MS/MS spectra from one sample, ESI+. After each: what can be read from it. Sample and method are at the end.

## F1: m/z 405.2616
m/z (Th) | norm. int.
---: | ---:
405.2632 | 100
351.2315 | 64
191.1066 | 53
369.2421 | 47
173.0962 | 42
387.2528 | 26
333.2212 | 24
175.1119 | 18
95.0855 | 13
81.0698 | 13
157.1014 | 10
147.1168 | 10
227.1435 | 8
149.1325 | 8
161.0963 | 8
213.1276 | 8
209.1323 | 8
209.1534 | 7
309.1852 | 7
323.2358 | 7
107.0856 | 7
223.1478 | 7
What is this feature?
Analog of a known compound (CC(CCC(=O)O)C1CCC2C3C(=O)C(O)C4CC(O)CCC4(C)C3CCC12C); mass difference -2.0157, -H2. Likely C24H36O5, observed as [M+H]+. Treat the relationship as a lead only. RT = 4.8 min.
Assigned peaks: 405.2632 = C24H37O5+ precursor; 387.2528 = C24H35O4+ (loss of H2O); 369.2421 = C24H33O3+ (loss of 2 H2O); 351.2315 = C24H31O2+ (loss of 3 H2O); 333.2212 = C24H29O+ (loss of H8O4); 323.2358 = C23H31O+ (loss of CH6O4); 227.1435 = C16H19O+; 213.1276 = C15H17O+; 209.1323 = C16H17+; 191.1066 = C12H15O2+; 175.1119 = C12H15O+; 173.0962 = C12H13O+; 161.0963 = C11H13O+; 157.1014 = C12H13+; 149.1325 = C11H17+; 147.1168 = C11H15+; 107.0856 = C8H11+; 95.0855 = C7H11+; 81.0698 = C6H9+

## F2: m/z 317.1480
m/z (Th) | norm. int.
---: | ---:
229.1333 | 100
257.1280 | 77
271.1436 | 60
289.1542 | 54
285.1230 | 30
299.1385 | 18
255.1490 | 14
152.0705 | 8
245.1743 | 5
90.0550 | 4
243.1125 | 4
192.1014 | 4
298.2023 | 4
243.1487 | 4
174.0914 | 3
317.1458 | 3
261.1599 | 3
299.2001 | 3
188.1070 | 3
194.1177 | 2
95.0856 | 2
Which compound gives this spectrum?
Likely formula C17H20N2O4 ([M+H]+, ion C17H21N2O4+). Confidence 0.85. RT = 4.8 min.
Assigned peaks: 317.1458 = C17H21N2O4+ precursor; 299.1385 = C17H19N2O3+ (loss of H2O); 289.1542 = C16H21N2O3+ (loss of CO); 285.1230 = C16H17N2O3+ (loss of CH4O); 271.1436 = C16H19N2O2+ (loss of CH2O2); 257.1280 = C15H17N2O2+ (loss of C2H4O2); 255.1490 = C16H19N2O+ (loss of CH2O3); 243.1125 = C14H15N2O2+ (loss of C3H6O2); 229.1333 = C14H17N2O+ (loss of C3H4O3); 152.0705 = C8H10NO2+; 90.0550 = C3H8NO2+
Ranked candidates for C17H20N2O4 [M+H]+: 0.11 CCC1=C(C)C(=O)NC1=Cc1[nH]c(C=O)c(CCC(=O)O)c1C (in silico); 0.05 CCC1=C(C)C(=Cc2[nH]c(C=O)c(CCC(=O)O)c2C)NC1=O (in silico); 0.84 not listed

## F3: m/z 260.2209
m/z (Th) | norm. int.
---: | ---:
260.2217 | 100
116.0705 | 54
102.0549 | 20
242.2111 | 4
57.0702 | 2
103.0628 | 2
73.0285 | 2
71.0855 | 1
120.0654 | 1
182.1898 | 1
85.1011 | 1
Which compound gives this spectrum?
Likely formula C14H29NO3 ([M+H]+, ion C14H30NO3+). Confidence 0.90. RT = 4.8 min.
Assigned peaks: 260.2217 = C14H30NO3+ precursor; 242.2111 = C14H28NO2+ (loss of H2O); 116.0705 = C5H10NO2+; 102.0549 = C4H8NO2+

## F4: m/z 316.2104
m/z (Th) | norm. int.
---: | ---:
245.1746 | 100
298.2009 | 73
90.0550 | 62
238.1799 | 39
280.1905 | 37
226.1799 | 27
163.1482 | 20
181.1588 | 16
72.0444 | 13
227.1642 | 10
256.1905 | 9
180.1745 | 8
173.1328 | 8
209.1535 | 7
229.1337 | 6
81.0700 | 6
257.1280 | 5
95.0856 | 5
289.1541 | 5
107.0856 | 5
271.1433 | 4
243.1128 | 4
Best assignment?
Likely formula C16H29NO5 ([M+H]+, ion C16H30NO5+). Confidence 0.99. RT = 4.8 min.
Assigned peaks: 298.2009 = C16H28NO4+ (loss of H2O); 280.1905 = C16H26NO3+ (loss of 2 H2O); 256.1905 = C14H26NO3+ (loss of C2H4O2); 245.1746 = C13H25O4+ (loss of C3H5NO); 238.1799 = C14H24NO2+ (loss of C2H6O3); 227.1642 = C13H23O3+ (loss of C3H7NO2); 226.1799 = C13H24NO2+ (loss of C3H6O3); 209.1535 = C13H21O2+; 181.1588 = C12H21O+; 180.1745 = C12H22N+; 173.1328 = C13H17+; 163.1482 = C12H19+; 107.0856 = C8H11+; 95.0856 = C7H11+; 90.0550 = C3H8NO2+; 81.0700 = C6H9+; 72.0444 = C3H6NO+
Ranked candidates for C16H29NO5 [M+H]+: 0.17 O=C(O)CCCCCCCCCCCC(=O)NCCC(=O)O (in silico); 0.83 not listed

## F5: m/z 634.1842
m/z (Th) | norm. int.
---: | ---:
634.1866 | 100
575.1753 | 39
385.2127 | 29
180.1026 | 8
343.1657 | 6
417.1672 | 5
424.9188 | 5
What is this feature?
Unknown. RT = 4.8 min

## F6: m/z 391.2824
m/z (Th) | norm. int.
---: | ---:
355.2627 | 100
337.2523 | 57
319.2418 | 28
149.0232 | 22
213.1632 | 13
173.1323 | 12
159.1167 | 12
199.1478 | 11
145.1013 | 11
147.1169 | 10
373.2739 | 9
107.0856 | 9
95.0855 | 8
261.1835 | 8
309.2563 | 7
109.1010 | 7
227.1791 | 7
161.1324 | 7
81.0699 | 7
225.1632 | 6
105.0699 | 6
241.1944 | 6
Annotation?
Composition C24H39O4+; not identified further. Confidence 1.00. RT = 4.8 min.
Assigned peaks: 373.2739 = C24H37O3+ (loss of H2O); 355.2627 = C24H35O2+ (loss of 2 H2O); 337.2523 = C24H33O+ (loss of 3 H2O); 319.2418 = C24H31+ (loss of H8O4); 241.1944 = C18H25+; 227.1791 = C17H23+; 213.1632 = C16H21+; 199.1478 = C15H19+; 173.1323 = C13H17+; 161.1324 = C12H17+; 159.1167 = C12H15+; 149.0232 = C8H5O3+; 147.1169 = C11H15+; 145.1013 = C11H13+; 109.1010 = C8H13+; 107.0856 = C8H11+; 105.0699 = C8H9+; 95.0855 = C7H11+; 81.0699 = C6H9+

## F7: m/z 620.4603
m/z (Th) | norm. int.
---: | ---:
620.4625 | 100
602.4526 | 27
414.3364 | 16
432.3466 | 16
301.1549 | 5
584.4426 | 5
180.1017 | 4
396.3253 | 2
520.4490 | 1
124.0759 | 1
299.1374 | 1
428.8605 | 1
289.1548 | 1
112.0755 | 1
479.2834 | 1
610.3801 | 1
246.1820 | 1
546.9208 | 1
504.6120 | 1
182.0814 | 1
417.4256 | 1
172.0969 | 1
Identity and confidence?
Likely formula C35H61N3O6 ([M+H]+, ion C35H62N3O6+). Confidence 0.94. RT = 4.8 min.
Assigned peaks: 620.4625 = C35H62N3O6+ precursor; 602.4526 = C35H60N3O5+ (loss of H2O); 584.4426 = C35H58N3O4+ (loss of 2 H2O); 432.3466 = C27H46NO3+; 414.3364 = C27H44NO2+; 396.3253 = C27H42NO+; 301.1549 = C17H21N2O3+; 180.1017 = C10H14NO2+
Ranked candidates for C35H61N3O6 [M+H]+: 0.16 CC(CCC(=O)NCCCNCCCCNC(=O)CCC(=O)O)C1CCC2C3C(O)CC4CC(O)CCC4(C)C3CCC12C (in silico); 0.04 CC(CCC(=O)NCCCNCCCCNC(=O)CCC(=O)O)C1CCC2C3CCC4CC(O)CCC4(C)C3CC(O)C12C (in silico); 0.03 CC(CCC(=O)NCCCNCCCCNC(=O)CCC(=O)O)C1CCC2C3CC(O)C4CC(O)CCC4(C)C3CCC12C (in silico); 0.77 not listed

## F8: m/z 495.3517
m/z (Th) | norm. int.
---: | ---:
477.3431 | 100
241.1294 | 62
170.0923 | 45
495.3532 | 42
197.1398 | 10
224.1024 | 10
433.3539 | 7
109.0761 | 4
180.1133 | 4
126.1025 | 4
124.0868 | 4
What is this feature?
Likely formula C26H46N4O5 ([M+H]+, ion C26H47N4O5+). Confidence 0.96. RT = 4.8 min.
Assigned peaks: 495.3532 = C26H47N4O5+ precursor; 477.3431 = C26H45N4O4+ (loss of H2O); 433.3539 = C25H45N4O2+ (loss of CH2O3); 241.1294 = C10H17N4O3+; 224.1024 = C10H14N3O3+; 197.1398 = C9H17N4O+; 170.0923 = C7H12N3O2+
Ranked candidates for C26H46N4O5 [M+H]+: 0.06 CCCCCCCCCCCCCC(O)CC(=O)NCCC(=O)NC(Cc1cncn1C)C(=O)O (in silico); 0.04 Cn1cncc1CC(NC(=O)CCNC(=O)CCCCCCCCCCCCCCCO)C(=O)O (in silico); 0.90 not listed

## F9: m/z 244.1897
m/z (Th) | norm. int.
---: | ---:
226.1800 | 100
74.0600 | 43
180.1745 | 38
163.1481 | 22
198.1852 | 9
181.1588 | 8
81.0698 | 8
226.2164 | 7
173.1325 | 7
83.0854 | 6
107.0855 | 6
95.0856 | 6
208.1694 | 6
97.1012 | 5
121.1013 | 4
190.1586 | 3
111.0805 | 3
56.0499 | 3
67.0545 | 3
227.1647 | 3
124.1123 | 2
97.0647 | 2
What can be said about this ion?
Likely formula C13H25NO3 ([M+H]+, ion C13H26NO3+). Likely class: Fatty Acyls. Confidence 0.97. RT = 4.8 min.
Assigned peaks: 226.1800 = C13H24NO2+ (loss of H2O); 208.1694 = C13H22NO+ (loss of 2 H2O); 198.1852 = C12H24NO+ (loss of CH2O2); 181.1588 = C12H21O+ (loss of CH5NO2); 180.1745 = C12H22N+ (loss of CH2O2 + H2O); 173.1325 = C13H17+ (loss of H9NO3); 163.1481 = C12H19+ (loss of CH7NO3); 121.1013 = C9H13+; 107.0855 = C8H11+; 97.1012 = C7H13+; 95.0856 = C7H11+; 83.0854 = C6H11+; 81.0698 = C6H9+; 74.0600 = C3H8NO+
Ranked candidates for C13H25NO3 [M+H]+: 0.21 13-amino-13-oxotridecanoic acid, NC(=O)CCCCCCCCCCCC(=O)O (in silico); 0.79 not listed

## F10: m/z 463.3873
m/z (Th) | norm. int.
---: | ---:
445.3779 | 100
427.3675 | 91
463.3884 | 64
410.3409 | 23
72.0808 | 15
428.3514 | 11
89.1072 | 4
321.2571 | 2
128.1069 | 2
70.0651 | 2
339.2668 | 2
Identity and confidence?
Likely formula C28H50N2O3 ([M+H]+, ion C28H51N2O3+). Confidence 0.98. RT = 4.9 min.
Assigned peaks: 463.3884 = C28H51N2O3+ precursor; 445.3779 = C28H49N2O2+ (loss of H2O); 428.3514 = C28H46NO2+ (loss of H2O + NH3); 427.3675 = C28H47N2O+ (loss of 2 H2O); 410.3409 = C28H44NO+ (loss of 2 H2O + NH3); 72.0808 = C4H10N+

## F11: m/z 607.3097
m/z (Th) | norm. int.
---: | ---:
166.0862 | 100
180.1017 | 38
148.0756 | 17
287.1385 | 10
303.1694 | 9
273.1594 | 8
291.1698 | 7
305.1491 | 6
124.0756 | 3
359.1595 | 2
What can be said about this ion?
Composition C33H43N4O7+; not identified further. Confidence 0.97. RT = 4.9 min.
Assigned peaks: 305.1491 = C16H21N2O4+; 303.1694 = C17H23N2O3+; 291.1698 = C16H23N2O3+; 287.1385 = C16H19N2O3+; 273.1594 = C16H21N2O2+; 180.1017 = C10H14NO2+; 166.0862 = C9H12NO2+; 148.0756 = C9H10NO+

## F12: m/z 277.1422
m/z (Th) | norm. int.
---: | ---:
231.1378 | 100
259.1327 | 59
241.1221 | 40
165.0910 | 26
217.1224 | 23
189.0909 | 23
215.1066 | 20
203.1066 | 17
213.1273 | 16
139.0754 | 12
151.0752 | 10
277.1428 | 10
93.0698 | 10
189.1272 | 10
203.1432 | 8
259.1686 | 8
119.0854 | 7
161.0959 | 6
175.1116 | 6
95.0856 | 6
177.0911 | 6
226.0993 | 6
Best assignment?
Likely formula C16H20O4 ([M+H]+, ion C16H21O4+). Confidence 0.83. RT = 4.9 min.
Assigned peaks: 277.1428 = C16H21O4+ precursor; 259.1327 = C16H19O3+ (loss of H2O); 241.1221 = C16H17O2+ (loss of 2 H2O); 231.1378 = C15H19O2+ (loss of CH2O2); 217.1224 = C14H17O2+ (loss of C2H4O2); 215.1066 = C14H15O2+ (loss of C2H6O2); 213.1273 = C15H17O+ (loss of CH2O2 + H2O); 203.1432 = C14H19O+ (loss of C2H2O3); 203.1066 = C13H15O2+ (loss of C3H6O2); 189.1272 = C13H17O+ (loss of C3H4O3); 189.0909 = C12H13O2+ (loss of C4H8O2); 177.0911 = C11H13O2+; 175.1116 = C12H15O+; 165.0910 = C10H13O2+; 161.0959 = C11H13O+; 151.0752 = C9H11O2+; 139.0754 = C8H11O2+; 119.0854 = C9H11+; 95.0856 = C7H11+; 93.0698 = C7H9+
Ranked candidates: 0.21 CC1=C(C)C(=O)C(CCC2(C)CCC(=O)O2)=C(C)C1=O as [M+H]+; 0.16 CC(=CCC1=C(C)C(=O)C(C)=C(C)C1=O)CCC(=O)O as [M+H]+; 0.07 Tocopheronic acid, CC1=C(C)C(=O)C(CCC(C)(O)CCC(=O)O)=C(C)C1=O as [M+H-H2O]+; 0.56 not listed

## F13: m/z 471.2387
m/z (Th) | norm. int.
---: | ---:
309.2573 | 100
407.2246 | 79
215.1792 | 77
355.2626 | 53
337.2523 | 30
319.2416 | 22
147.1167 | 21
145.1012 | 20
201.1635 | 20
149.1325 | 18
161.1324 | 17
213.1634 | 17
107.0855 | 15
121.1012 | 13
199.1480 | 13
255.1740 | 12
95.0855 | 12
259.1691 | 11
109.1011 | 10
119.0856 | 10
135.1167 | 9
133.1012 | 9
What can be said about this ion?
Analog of 12-Ketolithocholic acid (CC(CCC(=O)O)C1CCC2C3CCC4CC(O)CCC4(C)C3CC(=O)C12C); mass difference +79.9568, +O3S. Formula C24H38O7S, [M+H]+. The link is tentative. RT = 4.9 min.
Assigned peaks: 407.2246 = C23H35O4S+ (loss of CH2O2 + H2O); 309.2573 = C23H33+; 259.1691 = C17H23O2+; 255.1740 = C18H23O+; 215.1792 = C16H23+; 213.1634 = C16H21+; 201.1635 = C15H21+; 199.1480 = C15H19+; 161.1324 = C12H17+; 149.1325 = C11H17+; 147.1167 = C11H15+; 145.1012 = C11H13+; 135.1167 = C10H15+; 133.1012 = C10H13+; 121.1012 = C9H13+; 119.0856 = C9H11+; 109.1011 = C8H13+; 107.0855 = C8H11+; 95.0855 = C7H11+

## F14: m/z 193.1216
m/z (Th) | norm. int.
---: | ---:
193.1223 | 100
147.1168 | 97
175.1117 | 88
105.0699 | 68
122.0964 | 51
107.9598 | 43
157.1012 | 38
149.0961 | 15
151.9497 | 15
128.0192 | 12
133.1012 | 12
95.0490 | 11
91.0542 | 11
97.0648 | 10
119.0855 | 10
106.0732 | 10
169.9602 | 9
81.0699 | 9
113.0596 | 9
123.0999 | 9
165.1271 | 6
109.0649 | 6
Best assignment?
Composition C12H17O2+; not identified further. Confidence 1.00. RT = 4.9 min.
Assigned peaks: 193.1223 = C12H17O2+ precursor; 175.1117 = C12H15O+ (loss of H2O); 165.1271 = C11H17O+ (loss of CO); 157.1012 = C12H13+ (loss of 2 H2O); 149.0961 = C10H13O+ (loss of C2H4O); 147.1168 = C11H15+ (loss of CH2O2); 133.1012 = C10H13+ (loss of C2H4O2); 119.0855 = C9H11+ (loss of C3H6O2); 113.0596 = C6H9O2+ (loss of C6H8); 109.0649 = C7H9O+ (loss of C5H8O); 105.0699 = C8H9+ (loss of C4H8O2); 97.0648 = C6H9O+ (loss of C6H8O); 95.0490 = C6H7O+ (loss of C6H10O); 91.0542 = C7H7+; 81.0699 = C6H9+

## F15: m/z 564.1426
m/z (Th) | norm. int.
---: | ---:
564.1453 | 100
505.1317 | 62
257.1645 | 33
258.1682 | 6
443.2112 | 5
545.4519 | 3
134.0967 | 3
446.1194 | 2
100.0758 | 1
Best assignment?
Not annotated. RT = 4.9 min

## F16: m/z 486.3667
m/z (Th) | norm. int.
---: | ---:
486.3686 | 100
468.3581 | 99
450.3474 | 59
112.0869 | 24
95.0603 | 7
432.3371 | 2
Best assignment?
Likely formula C29H47N3O3 ([M+H]+, ion C29H48N3O3+). Confidence 0.97. RT = 4.9 min.
Assigned peaks: 486.3686 = C29H48N3O3+ precursor; 468.3581 = C29H46N3O2+ (loss of H2O); 450.3474 = C29H44N3O+ (loss of 2 H2O); 112.0869 = C5H10N3+; 95.0603 = C5H7N2+
Ranked candidates for C29H47N3O3 [M+H]+: 0.10 CC(CCC(=O)NCCc1cnc[nH]1)C1CCC2C3CC(O)C4CC(O)CCC4(C)C3CCC12C (in silico); 0.90 not listed

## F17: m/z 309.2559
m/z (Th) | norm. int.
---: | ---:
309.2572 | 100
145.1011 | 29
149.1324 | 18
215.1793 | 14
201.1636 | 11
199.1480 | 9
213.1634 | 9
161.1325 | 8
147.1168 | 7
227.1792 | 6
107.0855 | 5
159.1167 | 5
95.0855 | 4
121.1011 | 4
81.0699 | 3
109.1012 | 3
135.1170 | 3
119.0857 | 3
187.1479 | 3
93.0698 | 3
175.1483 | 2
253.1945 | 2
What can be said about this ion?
Composition C23H33+; not identified further. May be an in-source fragment. Confidence 0.98. RT = 4.9 min.
Assigned peaks: 309.2572 = C23H33+ precursor; 253.1945 = C19H25+ (loss of C4H8); 227.1792 = C17H23+ (loss of C6H10); 215.1793 = C16H23+ (loss of C7H10); 213.1634 = C16H21+ (loss of C7H12); 201.1636 = C15H21+; 199.1480 = C15H19+; 187.1479 = C14H19+; 175.1483 = C13H19+; 161.1325 = C12H17+; 159.1167 = C12H15+; 149.1324 = C11H17+; 147.1168 = C11H15+; 145.1011 = C11H13+; 135.1170 = C10H15+; 121.1011 = C9H13+; 119.0857 = C9H11+; 109.1012 = C8H13+; 107.0855 = C8H11+; 95.0855 = C7H11+; 93.0698 = C7H9+; 81.0699 = C6H9+

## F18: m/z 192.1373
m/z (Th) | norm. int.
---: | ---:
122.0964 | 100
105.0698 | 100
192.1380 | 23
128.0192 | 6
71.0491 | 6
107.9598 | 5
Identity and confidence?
Likely formula C12H17NO ([M+H]+, ion C12H18NO+). Confidence 0.96. RT = 4.9 min.
Assigned peaks: 192.1380 = C12H18NO+ precursor; 122.0964 = C8H12N+ (loss of C4H6O); 105.0698 = C8H9+ (loss of C4H9NO); 71.0491 = C4H7O+
Ranked candidates for C12H17NO [M+H]+: 0.30 N-Phenethylisobutyramide, CC(C)C(=O)NCCc1ccccc1; 0.17 C4 0 N-Acyl 2-phenylethylamine, CCCC(=O)NCCc1ccccc1; 0.53 not listed

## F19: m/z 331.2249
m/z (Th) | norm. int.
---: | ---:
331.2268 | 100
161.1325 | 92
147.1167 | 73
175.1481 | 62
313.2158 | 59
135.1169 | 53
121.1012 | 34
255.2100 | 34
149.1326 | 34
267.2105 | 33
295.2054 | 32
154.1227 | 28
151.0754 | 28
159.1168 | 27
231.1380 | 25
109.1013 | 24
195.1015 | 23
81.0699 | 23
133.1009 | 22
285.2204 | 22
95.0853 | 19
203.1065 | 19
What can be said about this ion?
Composition C21H31O3+; not identified further. Confidence 0.99. RT = 4.9 min.
Assigned peaks: 331.2268 = C21H31O3+ precursor; 313.2158 = C21H29O2+ (loss of H2O); 295.2054 = C21H27O+ (loss of 2 H2O); 285.2204 = C20H29O+ (loss of CH2O2); 267.2105 = C20H27+ (loss of CH2O2 + H2O); 255.2100 = C19H27+ (loss of C2H4O3); 231.1380 = C15H19O2+; 203.1065 = C13H15O2+; 195.1015 = C11H15O3+; 175.1481 = C13H19+; 161.1325 = C12H17+; 159.1168 = C12H15+; 151.0754 = C9H11O2+; 149.1326 = C11H17+; 147.1167 = C11H15+; 135.1169 = C10H15+; 133.1009 = C10H13+; 121.1012 = C9H13+; 109.1013 = C8H13+; 95.0853 = C7H11+; 81.0699 = C6H9+

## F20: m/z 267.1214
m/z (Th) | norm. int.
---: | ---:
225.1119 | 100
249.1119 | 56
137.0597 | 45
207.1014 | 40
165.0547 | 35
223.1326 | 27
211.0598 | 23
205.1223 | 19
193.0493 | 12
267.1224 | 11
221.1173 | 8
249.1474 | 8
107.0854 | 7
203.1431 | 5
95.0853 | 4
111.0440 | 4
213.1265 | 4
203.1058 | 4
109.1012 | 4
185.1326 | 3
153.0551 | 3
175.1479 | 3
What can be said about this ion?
Composition C14H19O5+; not identified further. Confidence 1.00. RT = 4.9 min.
Assigned peaks: 267.1224 = C14H19O5+ precursor; 249.1119 = C14H17O4+ (loss of H2O); 225.1119 = C12H17O4+ (loss of C2H2O); 223.1326 = C13H19O3+ (loss of CO2); 221.1173 = C13H17O3+ (loss of CH2O2); 211.0598 = C10H11O5+ (loss of C4H8); 207.1014 = C12H15O3+ (loss of C2H4O2); 205.1223 = C13H17O2+ (loss of CH2O3); 193.0493 = C10H9O4+ (loss of C4H10O); 165.0547 = C9H9O3+; 137.0597 = C8H9O2+; 107.0854 = C8H11+; 95.0853 = C7H11+

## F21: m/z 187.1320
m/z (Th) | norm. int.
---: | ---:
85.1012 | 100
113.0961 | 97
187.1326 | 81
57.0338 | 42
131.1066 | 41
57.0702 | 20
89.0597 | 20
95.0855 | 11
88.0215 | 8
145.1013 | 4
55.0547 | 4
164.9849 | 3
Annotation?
Composition C10H19O3+; not identified further. Confidence 1.00. RT = 4.9 min.
Assigned peaks: 187.1326 = C10H19O3+ precursor; 131.1066 = C7H15O2+ (loss of C3H4O); 113.0961 = C7H13O+ (loss of C3H6O2); 95.0855 = C7H11+ (loss of C3H8O3); 89.0597 = C4H9O2+ (loss of C6H10O); 85.1012 = C6H13+; 57.0702 = C4H9+; 57.0338 = C3H5O+

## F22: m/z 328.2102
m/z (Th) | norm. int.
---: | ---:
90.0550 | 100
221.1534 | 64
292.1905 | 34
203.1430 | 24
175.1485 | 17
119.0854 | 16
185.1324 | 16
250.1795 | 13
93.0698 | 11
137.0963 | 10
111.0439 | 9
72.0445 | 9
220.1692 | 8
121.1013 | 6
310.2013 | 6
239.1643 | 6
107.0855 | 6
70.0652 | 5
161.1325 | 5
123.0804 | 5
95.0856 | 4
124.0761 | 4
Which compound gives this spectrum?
Composition C17H30NO5+; not identified further. Confidence 1.00. RT = 4.9 min.
Assigned peaks: 310.2013 = C17H28NO4+ (loss of H2O); 292.1905 = C17H26NO3+ (loss of 2 H2O); 250.1795 = C15H24NO2+ (loss of C2H6O3); 239.1643 = C14H23O3+ (loss of C3H7NO2); 221.1534 = C14H21O2+; 220.1692 = C14H22NO+; 203.1430 = C14H19O+; 185.1324 = C14H17+; 175.1485 = C13H19+; 161.1325 = C12H17+; 137.0963 = C9H13O+; 123.0804 = C8H11O+; 121.1013 = C9H13+; 119.0854 = C9H11+; 111.0439 = C6H7O2+; 107.0855 = C8H11+; 95.0856 = C7H11+; 93.0698 = C7H9+; 90.0550 = C3H8NO2+; 72.0445 = C3H6NO+; 70.0652 = C4H8N+

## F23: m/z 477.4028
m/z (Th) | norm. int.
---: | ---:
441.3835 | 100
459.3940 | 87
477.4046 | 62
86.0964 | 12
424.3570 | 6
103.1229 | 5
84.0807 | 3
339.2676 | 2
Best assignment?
Likely formula C29H52N2O3 ([M+H]+, ion C29H53N2O3+). Confidence 0.90. RT = 4.9 min.
Assigned peaks: 477.4046 = C29H53N2O3+ precursor; 459.3940 = C29H51N2O2+ (loss of H2O); 441.3835 = C29H49N2O+ (loss of 2 H2O); 424.3570 = C29H46NO+ (loss of 2 H2O + NH3); 103.1229 = C5H15N2+; 86.0964 = C5H12N+
Ranked candidates for C29H52N2O3 [M+H]+: 0.10 CC(CCC(=O)NCCCCCN)C1CCC2C3CC(O)C4CC(O)CCC4(C)C3CCC12C (in silico); 0.05 CC(CCC(=O)NCCCN(C)C)C1CCC2C3CCC4CC(O)CCC4(C)C3CC(O)C12C; 0.85 not listed

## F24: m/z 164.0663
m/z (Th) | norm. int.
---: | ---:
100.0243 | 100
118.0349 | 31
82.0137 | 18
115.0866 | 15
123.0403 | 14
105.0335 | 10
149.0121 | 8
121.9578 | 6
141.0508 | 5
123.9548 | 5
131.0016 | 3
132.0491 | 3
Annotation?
Not annotated. RT = 5.0 min

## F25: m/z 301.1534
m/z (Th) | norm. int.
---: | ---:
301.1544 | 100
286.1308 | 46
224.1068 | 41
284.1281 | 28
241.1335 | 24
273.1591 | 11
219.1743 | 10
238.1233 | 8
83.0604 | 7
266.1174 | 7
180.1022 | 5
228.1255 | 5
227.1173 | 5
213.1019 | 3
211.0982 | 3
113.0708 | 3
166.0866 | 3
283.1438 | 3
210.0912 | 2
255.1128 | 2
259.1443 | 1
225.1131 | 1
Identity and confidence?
Composition C17H21N2O3+; not identified further. May be an in-source fragment. Confidence 1.00. RT = 5.0 min.
Assigned peaks: 301.1544 = C17H21N2O3+ precursor; 286.1308 = C16H18N2O3+•; 284.1281 = C17H18NO3+ (loss of NH3); 283.1438 = C17H19N2O2+ (loss of H2O); 273.1591 = C16H21N2O2+ (loss of CO); 266.1174 = C17H16NO2+ (loss of H2O + NH3); 255.1128 = C15H15N2O2+ (loss of C2H6O); 241.1335 = C15H17N2O+ (loss of C2H4O2); 238.1233 = C16H16NO+ (loss of CH5NO2); 228.1255 = C14H16N2O+•; 227.1173 = C14H15N2O+ (loss of C3H6O2); 224.1068 = C15H14NO+ (loss of C2H7NO2); 213.1019 = C13H13N2O+ (loss of C4H8O2); 210.0912 = C14H12NO+ (loss of C3H9NO2); 180.1022 = C10H14NO2+; 166.0866 = C9H12NO2+; 113.0708 = C5H9N2O+; 83.0604 = C4H7N2+

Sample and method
Sample origin: Panthera leo
Instrument: Q Exactive
Preparation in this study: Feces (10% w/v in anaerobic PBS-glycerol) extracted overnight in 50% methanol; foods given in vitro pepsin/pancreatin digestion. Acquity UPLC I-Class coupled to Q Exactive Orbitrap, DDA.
Sample: method: LC-MS/MS, Q Exactive, DDA; extract: 50% methanol; material: feces
Data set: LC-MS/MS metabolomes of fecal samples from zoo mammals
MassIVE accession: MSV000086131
